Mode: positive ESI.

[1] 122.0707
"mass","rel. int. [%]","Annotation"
"54.0335","4",""
"55.0413","5",""
"81.0443","73","C4H5N2+ (C2H3N lost)"
"82.0521","100",""
"95.0599","6","C5H7N2+ (HCN lost)"
"122.0707","74","precursor"
What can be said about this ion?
Composition C6H8N3+; not identified further. Retention time: 3.7 min. CE 35.

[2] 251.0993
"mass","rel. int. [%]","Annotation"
"59.0488","51","C3H7O+ (C7H9N2NaO3 lost)"
"62.9448","15",""
"82.0626","12","C3H9NNa+ (C7H7NO4 lost)"
"98.9836","47",""
"180.0050","12",""
"180.0622","58","C7H11NNaO3+ (C3H5NO lost)"
"251.0992","100","precursor"
Best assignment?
C10H16N2NaO4+; most likely C10H16N2O4 as [M+Na]+. No structure assigned. This ion alone may not settle the call. Retention time: 3.7 min. CE 35.

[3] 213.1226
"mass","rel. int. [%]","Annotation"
"70.0647","100","C4H8N+ (C6H9NO3 lost)"
"72.0803","12","C4H10N+ (C6H7NO3 lost)"
"88.0751","18","C4H10NO+ (C6H7NO2 lost)"
"98.0595","95","C5H8NO+ (C5H9NO2 lost)"
"104.8969","10",""
"126.0542","15","C6H8NO2+ (C4H9NO lost)"
"142.1051","10",""
"185.1278","30","C9H17N2O2+ (CO lost)"
"196.1689","20",""
"213.1225","25","precursor"
Annotation?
C10H17N2O3+; most likely C10H16N2O3 as [M+H]+. No structure assigned. Class: Carboxylic acids and derivatives. Retention time: 3.6 min. CE 35.
Possible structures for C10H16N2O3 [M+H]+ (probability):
2-(morpholine-4-carbonyl)pyrrolidine-1-carbaldehyde, O=CN1CCCC1C(=O)N1CCOCC1: 0.31
something else: 0.69

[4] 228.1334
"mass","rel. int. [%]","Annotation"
"55.0538","21","C4H7+ (C6H11N3O3 lost)"
"57.0695","16","C4H9+ (C6H9N3O3 lost)"
"70.0647","100","C4H8N+ (C6H10N2O3 lost)"
"72.0803","95","C4H10N+ (C6H8N2O3 lost)"
"80.0281","16",""
"100.0752","35","C5H10NO+ (C5H8N2O2 lost)"
"112.0750","25","C6H10NO+ (C4H8N2O2 lost)"
"115.0859","70","C5H11N2O+ (C5H7NO2 lost)"
"143.1313","16",""
"161.8143","16",""
Annotation?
Best ion formula, uncertain: C10H18N3O3+. Retention time: 3.6 min. CE 35.

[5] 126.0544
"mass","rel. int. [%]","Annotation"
"53.0382","12","C4H5+ (C2H3NO2 lost)"
"56.0491","16","C3H6N+ (C3H2O2 lost)"
"70.0647","4","C4H8N+ (C2O2 lost)"
"71.0124","4","C3H3O2+ (C3H5N lost)"
"80.0490","5","C5H6N+ (CH2O2 lost)"
"81.0330","3","C5H5O+ (CH3NO lost)"
"84.0551","3",""
"85.0755","6",""
"108.0439","4","C6H6NO+ (H2O lost)"
"126.0543","100","precursor"
What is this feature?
Composition C6H8NO2+; not identified further. Retention time: 3.7 min. CE 35.

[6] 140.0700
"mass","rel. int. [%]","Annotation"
"57.0445","6",""
"57.9344","9",""
"58.0647","5","C3H8N+ (C4H2O2 lost)"
"70.0647","100","C4H8N+ (C3H2O2 lost)"
"81.0331","5","C5H5O+ (C2H5NO lost)"
"83.0600","6",""
"95.0599","6",""
"112.0751","9","C6H10NO+ (CO lost)"
"112.0865","6",""
"116.9713","5",""
What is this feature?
Composition C7H10NO2+; not identified further. Retention time: 3.6 min. CE 35.
Possible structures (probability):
N-acetylproline, CC(=O)N1CCCC1C(=O)O as [M+H-H2O]+: 0.30
2-methyl-4-propylidene-1,3-oxazol-5-one, CCC=C1N=C(C)OC1=O as [M+H]+: 0.05
something else: 0.65

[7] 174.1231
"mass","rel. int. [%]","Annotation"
"69.0331","4",""
"86.0595","15","C4H8NO+ (C3H8N2O lost)"
"87.0435","100","C4H7O2+ (C3H9N3 lost)"
"115.0747","51","C6H11O2+ (CH5N3 lost)"
"128.0815","4",""
"132.1006","4",""
"174.1228","32","precursor"
Annotation?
C7H16N3O2+; most likely C7H15N3O2 as [M+H]+. No structure assigned. Class: Carboxylic acids and derivatives. Retention time: 3.6 min. CE 35.
Possible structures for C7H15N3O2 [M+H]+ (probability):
ethyl 4-(diaminomethylideneamino)butanoate, CCOC(=O)CCCNC(=N)N (in silico): 0.17
something else: 0.83

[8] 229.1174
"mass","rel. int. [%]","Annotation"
"70.0647","100","C4H8N+ (C6H9NO4 lost)"
"112.0751","66","C6H10NO+ (C4H7NO3 lost)"
"127.0490","3",""
"140.0700","21","C7H10NO2+ (C3H7NO2 lost)"
"170.1171","3",""
What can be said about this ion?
C10H17N2O4+; most likely C10H16N2O4 as [M+H]+. No structure assigned. Class: Carboxylic acids and derivatives. Retention time: 3.7 min. CE 35.
Possible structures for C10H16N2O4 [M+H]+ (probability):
CC(=O)N1CCCC1C(=O)NC(C)C(=O)O (in silico): 0.11
something else: 0.89

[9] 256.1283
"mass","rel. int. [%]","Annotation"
"72.0803","100","C4H10N+ (C7H8N2O4 lost)"
"89.0591","8","C4H9O2+ (C7H9N3O2 lost)"
"100.0752","17","C5H10NO+ (C6H8N2O3 lost)"
"128.0702","11","C6H10NO2+ (C5H8N2O2 lost)"
"133.0850","10","C6H13O3+ (C5H5N3O lost)"
"139.0858","17","C7H11N2O+ (C4H7NO3 lost)"
"153.1014","10","C8H13N2O+ (C3H5NO3 lost)"
"154.0431","7",""
"185.0910","12","C8H13N2O3+ (C3H5NO lost)"
"196.1684","24",""
Annotation?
Composition C11H18N3O4+; not identified further. Class: Carboxylic acids and derivatives. Retention time: 3.6 min. CE 35.

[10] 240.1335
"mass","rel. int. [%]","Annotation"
"68.0491","9","C4H6N+ (C7H12N2O3 lost)"
"70.0647","15","C4H8N+ (C7H10N2O3 lost)"
"84.0802","14","C5H10N+ (C6H8N2O3 lost)"
"111.0911","70","C6H11N2+ (C5H7NO3 lost)"
"114.0545","14","C5H8NO2+ (C6H10N2O lost)"
"125.0703","13","C6H9N2O+ (C5H9NO2 lost)"
"139.0860","100","C7H11N2O+ (C4H7NO2 lost)"
"153.0654","7","C7H9N2O2+ (C4H9NO lost)"
"156.8411","5",""
"167.0808","10","C8H11N2O2+ (C3H7NO lost)"
Identity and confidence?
C11H18N3O3+; most likely C11H17N3O3 as [M+H]+. No structure assigned. Retention time: 3.7 min. CE 35.

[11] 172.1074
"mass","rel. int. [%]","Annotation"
"53.0382","37","C4H5+ (C3H9N3O2 lost)"
"55.0540","19","C4H7+ (C3H7N3O2 lost)"
"60.0553","20",""
"70.0647","24","C4H8N+ (C3H6N2O2 lost)"
"72.0440","13","C3H6NO+ (C4H8N2O lost)"
"81.0331","40","C5H5O+ (C2H9N3O lost)"
"84.0806","14","C5H10N+ (C2H4N2O2 lost)"
"113.0591","100","C6H9O2+ (CH5N3 lost)"
"155.0172","18",""
"172.1073","36","precursor"
Annotation?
C7H14N3O2+; most likely C7H13N3O2 as [M+H]+. No structure assigned. Retention time: 3.7 min. CE 35.

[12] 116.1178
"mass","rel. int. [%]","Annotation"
"55.0538","11","C4H7+ (CH7N3 lost)"
"57.0696","12","C4H9+ (CH5N3 lost)"
"58.0648","52","C3H8N+ (C2H6N2 lost)"
"59.0726","39",""
"60.0554","15",""
"70.0647","100","C4H8N+ (CH6N2 lost)"
"71.0600","15","C3H7N2+ (C2H7N lost)"
"74.0961","14","C4H12N+ (CH2N2 lost)"
"98.0595","27",""
"116.1177","49","precursor"
What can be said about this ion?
Composition C5H14N3+; not identified further. Retention time: 3.6 min. CE 35.

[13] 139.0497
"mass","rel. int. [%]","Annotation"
"66.0335","13","C4H4N+ (C2H3NO2 lost)"
"68.0490","27","C4H6N+ (C2HNO2 lost)"
"72.0803","21",""
"80.0489","14","C5H6N+ (CHNO2 lost)"
"93.0442","60","C5H5N2+ (CH2O2 lost)"
"95.0598","18","C5H7N2+ (CO2 lost)"
"98.9836","17",""
"111.0914","23",""
"121.0390","100","C6H5N2O+ (H2O lost)"
"139.0496","60","precursor"
Identity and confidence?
C6H7N2O2+; most likely C6H6N2O2 as [M+H]+. No structure assigned. Retention time: 3.6 min. CE 35.
Possible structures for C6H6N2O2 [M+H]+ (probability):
Urocanic acid, O=C(O)C=Cc1cnc[nH]1: 0.22
2-aminonicotinic acid, Nc1ncccc1C(=O)O: 0.08
something else: 0.70

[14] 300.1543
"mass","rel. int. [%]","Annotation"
"70.0647","82","C4H8N+"
"89.0592","15","C4H9O2+"
"98.0595","100","C5H8NO+"
"126.0543","41","C6H8NO2+ (C7H14N2O3 lost)"
"133.0854","9","C6H13O3+ (C7H9N3O2 lost)"
"155.0807","5","C7H11N2O2+ (C6H11NO3 lost)"
"183.0757","11","C8H11N2O3+ (C5H11NO2 lost)"
"197.1276","41","C10H17N2O2+ (C3H5NO3 lost)"
"225.1230","5","C11H17N2O3+ (C2H5NO2 lost)"
"283.1732","7",""
What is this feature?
C13H22N3O5+; most likely C13H21N3O5 as [M+H]+. No structure assigned. Class: Carboxylic acids and derivatives. Retention time: 3.7 min. CE 35.
Possible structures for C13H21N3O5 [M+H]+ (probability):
CC(C)C(NC(=O)C1CCCN1C=O)C(=O)NCC(=O)O (in silico): 0.14
CC(C)C(NC(=O)CNC(=O)C1CCCN1C=O)C(=O)O (in silico): 0.07
something else: 0.79

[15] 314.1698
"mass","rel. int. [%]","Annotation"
"69.0694","9","C5H9+"
"70.0647","56","C4H8N+"
"86.0959","25","C5H12N+"
"114.0909","8","C6H12NO+"
"116.0700","100","C5H10NO2+ (C9H14N2O3 lost)"
"173.0844","9",""
"173.0913","63","C7H13N2O3+ (C7H11NO2 lost)"
"181.0956","8","C9H13N2O2+ (C5H11NO3 lost)"
"241.8172","9",""
"296.1595","43","C14H22N3O4+ (H2O lost)"
What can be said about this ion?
C14H24N3O5+; most likely C14H23N3O5 as [M+H]+. No structure assigned. Class: Polypeptides. Retention time: 3.6 min. CE 35.
Possible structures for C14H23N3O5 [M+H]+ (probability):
CC(C)CC(NC=O)C(=O)NCC(=O)N1CCCC1C(=O)O (in silico): 0.09
CCC(C)C(NC=O)C(=O)NCC(=O)N1CCCC1C(=O)O (in silico): 0.05
something else: 0.86

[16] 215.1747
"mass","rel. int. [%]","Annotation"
"70.0647","28","C4H8N+ (C7H15NO2 lost)"
"72.0804","73","C4H10N+ (C7H13NO2 lost)"
"74.0960","18","C4H12N+ (C7H11NO2 lost)"
"86.0597","10","C4H8NO+ (C7H15NO lost)"
"98.0595","33","C5H8NO+ (C6H15NO lost)"
"113.1064","8","C6H13N2+ (C5H10O2 lost)"
"126.0546","17",""
"169.1692","53","C10H21N2+ (CH2O2 lost)"
"196.8788","9",""
"215.1745","100","precursor"
What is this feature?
C11H23N2O2+; most likely C11H22N2O2 as [M+H]+. No structure assigned. Class: Carboxylic acids and derivatives. Retention time: 3.7 min. CE 35.
Possible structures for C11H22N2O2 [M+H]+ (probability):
4-methyl-2-(piperidin-1-ylamino)pentanoic acid, CC(C)CC(NN1CCCCC1)C(=O)O: 0.19
CC(C)CC(C=O)NC(=O)C(N)C(C)C: 0.04
3-methyl-2-[(1-methylpiperidin-4-yl)amino]butanoic acid, CC(C)C(NC1CCN(C)CC1)C(=O)O: 0.03
something else: 0.74

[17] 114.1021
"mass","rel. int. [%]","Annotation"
"53.0382","3",""
"54.0334","3",""
"55.0539","100","C4H7+ (CH5N3 lost)"
"60.0553","17",""
"69.0694","4",""
"72.0552","49",""
"72.0803","3",""
"97.0756","6","C5H9N2+ (NH3 lost)"
"114.1020","55","precursor"
Annotation?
C5H12N3+; most likely C5H11N3 as [M+H]+. No structure assigned. Class: Organonitrogen compounds. Retention time: 3.7 min. CE 35.
Possible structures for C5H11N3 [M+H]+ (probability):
2-but-3-enylguanidine, C=CCCN=C(N)N: 0.34
2-(cyclopropylmethyl)guanidine, NC(N)=NCC1CC1: 0.05
something else: 0.61

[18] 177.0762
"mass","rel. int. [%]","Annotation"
"57.9283","8",""
"61.0415","7",""
"81.0443","38","C4H5N2+ (C4H4N2O lost)"
"108.0550","71","C5H6N3+ (C3H3NO lost)"
"113.8602","8",""
"133.9124","9",""
"134.0705","10","C7H8N3+ (HNCO lost)"
"177.0763","100","precursor"
Identity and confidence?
Composition C8H9N4O+; not identified further. Retention time: 3.6 min. CE 35.

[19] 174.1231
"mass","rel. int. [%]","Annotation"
"69.0331","4",""
"86.0595","18","C4H8NO+ (C3H8N2O lost)"
"87.0436","100","C4H7O2+ (C3H9N3 lost)"
"115.0747","52","C6H11O2+ (CH5N3 lost)"
"174.1229","40","precursor"
Identity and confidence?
C7H16N3O2+; most likely C7H15N3O2 as [M+H]+. No structure assigned. Class: Carboxylic acids and derivatives. Retention time: 3.6 min. CE 35.
Possible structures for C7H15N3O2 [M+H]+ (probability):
ethyl 4-(diaminomethylideneamino)butanoate, CCOC(=O)CCCNC(=N)N (in silico): 0.17
something else: 0.83

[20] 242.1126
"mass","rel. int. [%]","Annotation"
"70.0647","13","C4H8N+ (C6H8N2O4 lost)"
"84.0803","19","C5H10N+ (C5H6N2O4 lost)"
"98.0596","10","C5H8NO+ (C5H8N2O3 lost)"
"111.0911","87","C6H11N2+ (C4H5NO4 lost)"
"114.0543","17","C5H8NO2+ (C5H8N2O2 lost)"
"125.0704","22","C6H9N2O+ (C4H7NO3 lost)"
"128.0700","8","C6H10NO2+ (C4H6N2O2 lost)"
"139.0859","100","C7H11N2O+ (C3H5NO3 lost)"
"167.0809","14","C8H11N2O2+ (C2H5NO2 lost)"
"197.0911","11","C9H13N2O3+ (CH3NO lost)"
Identity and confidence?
C10H16N3O4+; most likely C10H15N3O4 as [M+H]+. No structure assigned. Class: Carboxylic acids and derivatives. Retention time: 3.7 min. CE 35.

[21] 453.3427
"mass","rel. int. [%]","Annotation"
"83.0851","10","C6H11+"
"100.1115","29","C6H14N+"
"160.8417","10",""
"182.1527","16","C11H20NO+"
"184.9052","11",""
"209.1633","13","C12H21N2O+"
"210.1478","17","C12H20NO2+"
"343.9146","10",""
"435.3307","26","C24H43N4O3+ (H2O lost)"
"453.3419","100","precursor"
Which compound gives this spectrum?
Composition C24H45N4O4+; not identified further. Retention time: 3.5 min. CE 35.

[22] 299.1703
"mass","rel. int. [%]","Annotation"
"70.0647","100","C4H8N+"
"72.0804","4",""
"100.0752","4",""
"115.0860","11","C5H11N2O+ (C8H12N2O3 lost)"
"141.1015","10","C7H13N2O+ (C6H10N2O3 lost)"
"155.0809","4","C7H11N2O2+ (C6H12N2O2 lost)"
"169.0965","6","C8H13N2O2+ (C5H10N2O2 lost)"
"172.1073","4","C7H14N3O2+ (C6H9NO2 lost)"
"186.1229","12","C8H16N3O2+ (C5H7NO2 lost)"
"211.1069","23","C10H15N2O3+ (C3H8N2O lost)"
What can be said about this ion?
C13H23N4O4+; most likely C13H22N4O4 as [M+H]+. No structure assigned. Retention time: 3.6 min. CE 35.
Possible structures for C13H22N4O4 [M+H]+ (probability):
CC(C)C(NC=O)C(=O)NCC(=O)N1CCCC1C(N)=O (in silico): 0.13
something else: 0.87

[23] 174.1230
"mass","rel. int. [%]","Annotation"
"51.0632","4",""
"55.0539","52","C4H7+ (C3H9N3O2 lost)"
"56.0492","4",""
"59.0488","6","C3H7O+ (C4H9N3O lost)"
"73.0644","40","C4H9O+ (C3H7N3O lost)"
"87.0436","20","C4H7O2+ (C3H9N3 lost)"
"100.0752","14","C5H10NO+ (C2H6N2O lost)"
"115.0748","100","C6H11O2+ (CH5N3 lost)"
"132.1015","4","C6H14NO2+ (CH2N2 lost)"
"174.1230","56","precursor"
Identity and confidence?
C7H16N3O2+; most likely C7H15N3O2 as [M+H]+. No structure assigned. Retention time: 3.7 min. CE 35.

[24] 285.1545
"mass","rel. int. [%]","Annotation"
"59.0601","4","C2H7N2+"
"66.0253","3",""
"70.0647","100","C4H8N+"
"76.9434","4",""
"98.0595","13","C5H8NO+ (C7H13N3O3 lost)"
"129.1015","6","C6H13N2O+ (C6H8N2O3 lost)"
"129.9206","4",""
"155.0808","11","C7H11N2O2+ (C5H10N2O2 lost)"
"183.0755","46","C8H11N2O3+ (C4H10N2O lost)"
"240.1334","5","C11H18N3O3+ (CH3NO lost)"
What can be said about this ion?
C12H21N4O4+; most likely C12H20N4O4 as [M+H]+. No structure assigned. Class: Carboxylic acids and derivatives. Retention time: 3.8 min. CE 35.

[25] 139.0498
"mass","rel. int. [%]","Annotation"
"68.0491","49","C4H6N+ (C2HNO2 lost)"
"93.0442","58","C5H5N2+ (CH2O2 lost)"
"107.9483","23",""
"111.0910","23",""
"121.0389","100","C6H5N2O+ (H2O lost)"
"123.0909","36",""
"124.0989","43",""
"139.0496","47","precursor"
Identity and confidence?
C6H7N2O2+; most likely C6H6N2O2 as [M+H]+. No structure assigned. Retention time: 3.7 min. CE 35.
Possible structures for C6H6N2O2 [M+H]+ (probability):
Urocanic acid, O=C(O)C=Cc1cnc[nH]1: 0.22
2-aminonicotinic acid, Nc1ncccc1C(=O)O: 0.08
something else: 0.70

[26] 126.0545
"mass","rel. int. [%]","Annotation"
"53.0382","8","C4H5+ (C2H3NO2 lost)"
"55.0539","4","C4H7+ (C2HNO2 lost)"
"56.0491","9","C3H6N+ (C3H2O2 lost)"
"70.0647","7","C4H8N+ (C2O2 lost)"
"71.0123","7","C3H3O2+ (C3H5N lost)"
"80.0490","5","C5H6N+ (CH2O2 lost)"
"81.0330","6","C5H5O+ (CH3NO lost)"
"98.0595","4","C5H8NO+ (CO lost)"
"108.0438","5","C6H6NO+ (H2O lost)"
"126.0543","100","precursor"
Which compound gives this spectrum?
Composition C6H8NO2+; not identified further. Retention time: 3.6 min. CE 35.

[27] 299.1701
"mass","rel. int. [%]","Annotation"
"70.0647","100","C4H8N+"
"142.9033","3",""
"155.0808","12","C7H11N2O2+ (C6H12N2O2 lost)"
"183.0755","25","C8H11N2O3+ (C5H12N2O lost)"
"186.1232","3",""
"206.0227","4",""
"206.8586","4",""
"211.1072","9","C10H15N2O3+ (C3H8N2O lost)"
"254.1485","7","C12H20N3O3+ (CH3NO lost)"
What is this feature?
Composition C13H23N4O4+; not identified further. Retention time: 3.6 min. CE 35.

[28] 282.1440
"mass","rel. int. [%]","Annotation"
"70.0647","100","C4H8N+"
"139.0859","11","C7H11N2O+ (C6H9NO3 lost)"
"167.0809","4",""
"169.1324","4","C9H17N2O+ (C4H3NO3 lost)"
"183.0744","4",""
"211.1072","11","C10H15N2O3+ (C3H5NO lost)"
What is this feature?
Best ion formula, uncertain: C13H20N3O4+. Retention time: 3.6 min. CE 35.

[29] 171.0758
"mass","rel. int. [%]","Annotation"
"55.0539","28","C4H7+ (C3H4N2O3 lost)"
"70.0647","100","C4H8N+ (C3H3NO3 lost)"
"72.0439","52","C3H6NO+ (C4H5NO2 lost)"
"82.0646","27","C5H8N+ (C2H3NO3 lost)"
"83.0850","12","C6H11+ (CN2O3 lost)"
"86.0595","16","C4H8NO+ (C3H3NO2 lost)"
"89.0704","26","C3H9N2O+ (C4H2O2 lost)"
"110.0594","18","C6H8NO+ (CH3NO2 lost)"
"111.0546","11","C5H7N2O+ (C2H4O2 lost)"
"171.0756","65","precursor"
What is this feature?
Composition C7H11N2O3+; not identified further. Retention time: 3.6 min. CE 35.

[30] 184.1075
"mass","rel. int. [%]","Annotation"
"59.0600","27","C2H7N2+ (C6H7NO2 lost)"
"68.0491","47","C4H6N+ (C4H8N2O2 lost)"
"70.0647","18","C4H8N+ (C4H6N2O2 lost)"
"96.0801","22","C6H10N+ (C2H4N2O2 lost)"
"111.0546","18","C5H7N2O+ (C3H7NO lost)"
"111.0910","40","C6H11N2+ (C2H3NO2 lost)"
"126.0544","13","C6H8NO2+ (C2H6N2 lost)"
"139.0859","100","C7H11N2O+ (CH3NO lost)"
"167.0808","13","C8H11N2O2+ (NH3 lost)"
"184.1063","15","precursor"
What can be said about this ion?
C8H14N3O2+; most likely C8H13N3O2 as [M+H]+. No structure assigned. Class: Carboxylic acids and derivatives. Retention time: 3.7 min. CE 35.

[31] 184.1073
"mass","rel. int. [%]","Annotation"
"68.0490","44","C4H6N+ (C4H8N2O2 lost)"
"69.0443","19","C3H5N2+ (C5H9NO2 lost)"
"70.0647","87","C4H8N+ (C4H6N2O2 lost)"
"71.0488","11","C4H7O+ (C4H7N3O lost)"
"96.0804","9","C6H10N+ (C2H4N2O2 lost)"
"111.0911","24","C6H11N2+ (C2H3NO2 lost)"
"138.1019","20","C7H12N3+ (CH2O2 lost)"
"139.0858","50","C7H11N2O+ (CH3NO lost)"
"166.0967","100","C8H12N3O+ (H2O lost)"
"184.1068","21","precursor"
What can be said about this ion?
Composition C8H14N3O2+; not identified further. Retention time: 3.8 min. CE 35.

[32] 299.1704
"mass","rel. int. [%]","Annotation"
"70.0647","100","C4H8N+"
"72.0803","19","C4H10N+"
"100.0752","15","C5H10NO+ (C8H13N3O3 lost)"
"115.0860","45","C5H11N2O+ (C8H12N2O3 lost)"
"127.0858","18","C6H11N2O+ (C7H12N2O3 lost)"
"155.0808","17","C7H11N2O2+ (C6H12N2O2 lost)"
"165.2107","8",""
"167.0807","14","C8H11N2O2+ (C5H12N2O2 lost)"
"172.1071","15","C7H14N3O2+ (C6H9NO2 lost)"
"281.1595","23","C13H21N4O3+ (H2O lost)"
Identity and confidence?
C13H23N4O4+; most likely C13H22N4O4 as [M+H]+. No structure assigned. Retention time: 3.7 min. CE 35.
Possible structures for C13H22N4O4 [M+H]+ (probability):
CC(C)C(NC=O)C(=O)NCC(=O)N1CCCC1C(N)=O (in silico): 0.13
something else: 0.87

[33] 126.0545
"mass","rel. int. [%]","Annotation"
"53.0382","11","C4H5+ (C2H3NO2 lost)"
"56.0491","8","C3H6N+ (C3H2O2 lost)"
"70.0647","5","C4H8N+ (C2O2 lost)"
"71.0123","8","C3H3O2+ (C3H5N lost)"
"80.0490","5","C5H6N+ (CH2O2 lost)"
"81.0330","7","C5H5O+ (CH3NO lost)"
"84.0803","2",""
"98.0595","4","C5H8NO+ (CO lost)"
"108.0438","5","C6H6NO+ (H2O lost)"
"126.0543","100","precursor"
What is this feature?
Composition C6H8NO2+; not identified further. May be an in-source fragment. Retention time: 3.7 min. CE 35.

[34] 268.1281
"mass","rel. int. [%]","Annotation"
"68.0491","26","C4H6N+"
"70.0647","100","C4H8N+ (C8H10N2O4 lost)"
"86.0596","32","C4H8NO+ (C8H10N2O3 lost)"
"114.0543","57","C5H8NO2+ (C7H10N2O2 lost)"
"116.0698","15","C5H10NO2+ (C7H8N2O2 lost)"
"125.0704","26","C6H9N2O+ (C6H9NO3 lost)"
"142.0492","17","C6H8NO3+ (C6H10N2O lost)"
"153.0650","15","C7H9N2O2+ (C5H9NO2 lost)"
"181.0602","9","C8H9N2O3+ (C4H9NO lost)"
"250.1176","25","C12H16N3O3+ (H2O lost)"
Annotation?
C12H18N3O4+; most likely C12H17N3O4 as [M+H]+. No structure assigned. Retention time: 3.7 min. CE 35.

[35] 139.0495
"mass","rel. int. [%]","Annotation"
"66.0334","13","C4H4N+ (C2H3NO2 lost)"
"68.0490","18","C4H6N+ (C2HNO2 lost)"
"69.0524","5",""
"83.0599","3",""
"93.0442","78","C5H5N2+ (CH2O2 lost)"
"95.0598","22","C5H7N2+ (CO2 lost)"
"98.9838","4",""
"111.0912","5",""
"121.0390","100","C6H5N2O+ (H2O lost)"
"139.0495","69","precursor"
Best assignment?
[M+H]+, C6H6N2O2, O=C(O)C=Cc1cnc[nH]1, Urocanic acid [level 2]. Compound class: Organoheterocyclic compounds / Azoles. Retention time: 3.5 min. CE 35.

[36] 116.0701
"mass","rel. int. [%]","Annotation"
"55.0175","79","C3H3O+ (C2H7NO lost)"
"55.0539","11","C4H7+ (CH3NO2 lost)"
"56.0491","9","C3H6N+ (C2H4O2 lost)"
"57.0332","9","C3H5O+ (C2H5NO lost)"
"63.0002","4",""
"68.0491","5","C4H6N+ (CH4O2 lost)"
"69.0332","4","C4H5O+ (CH5NO lost)"
"70.0647","100","C4H8N+ (CH2O2 lost)"
"98.0595","42","C5H8NO+ (H2O lost)"
"116.0700","97","precursor"
Which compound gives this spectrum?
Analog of 5-aminolevulinic acid (NCC(=O)CCC(=O)O); mass difference -15.9949, -O. Likely C5H9NO2, observed as [M+H]+. Suggests one oxygen fewer (a deoxy form). The scaffold is a hypothesis. Retention time: 3.7 min. CE 35.

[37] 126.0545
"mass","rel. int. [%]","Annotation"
"53.0382","9","C4H5+ (C2H3NO2 lost)"
"54.0335","5","C3H4N+ (C3H4O2 lost)"
"55.0540","3","C4H7+ (C2HNO2 lost)"
"56.0492","7","C3H6N+ (C3H2O2 lost)"
"70.0647","4","C4H8N+ (C2O2 lost)"
"71.0123","8","C3H3O2+ (C3H5N lost)"
"80.0490","3","C5H6N+ (CH2O2 lost)"
"81.0330","6","C5H5O+ (CH3NO lost)"
"108.0438","4","C6H6NO+ (H2O lost)"
"126.0543","100","precursor"
What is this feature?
Composition C6H8NO2+; not identified further. Retention time: 3.6 min. CE 35.

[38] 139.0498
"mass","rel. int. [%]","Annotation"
"68.0491","63","C4H6N+ (C2HNO2 lost)"
"83.0598","32","C4H7N2+ (C2O2 lost)"
"93.0441","53","C5H5N2+ (CH2O2 lost)"
"98.9836","28",""
"111.0913","32",""
"116.1186","20",""
"121.0390","100","C6H5N2O+ (H2O lost)"
"123.0910","23",""
"124.0991","28",""
"139.0496","23","precursor"
Best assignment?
C6H7N2O2+; most likely C6H6N2O2 as [M+H]+. No structure assigned. Retention time: 3.8 min. CE 35.
Possible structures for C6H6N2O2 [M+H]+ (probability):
Urocanic acid, O=C(O)C=Cc1cnc[nH]1: 0.23
2-aminonicotinic acid, Nc1ncccc1C(=O)O: 0.08
something else: 0.69

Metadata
Sample origin: Homo sapiens
Mass spectrometer: Obitrap ID-X Tribrid
Sample metadata: time: 2-10 days (fresh, pre-placement); clinical group: deceased body donor; method: HILIC, positive ESI, metabolomics; material: tibial bone; decomposition stage: Fresh
Study: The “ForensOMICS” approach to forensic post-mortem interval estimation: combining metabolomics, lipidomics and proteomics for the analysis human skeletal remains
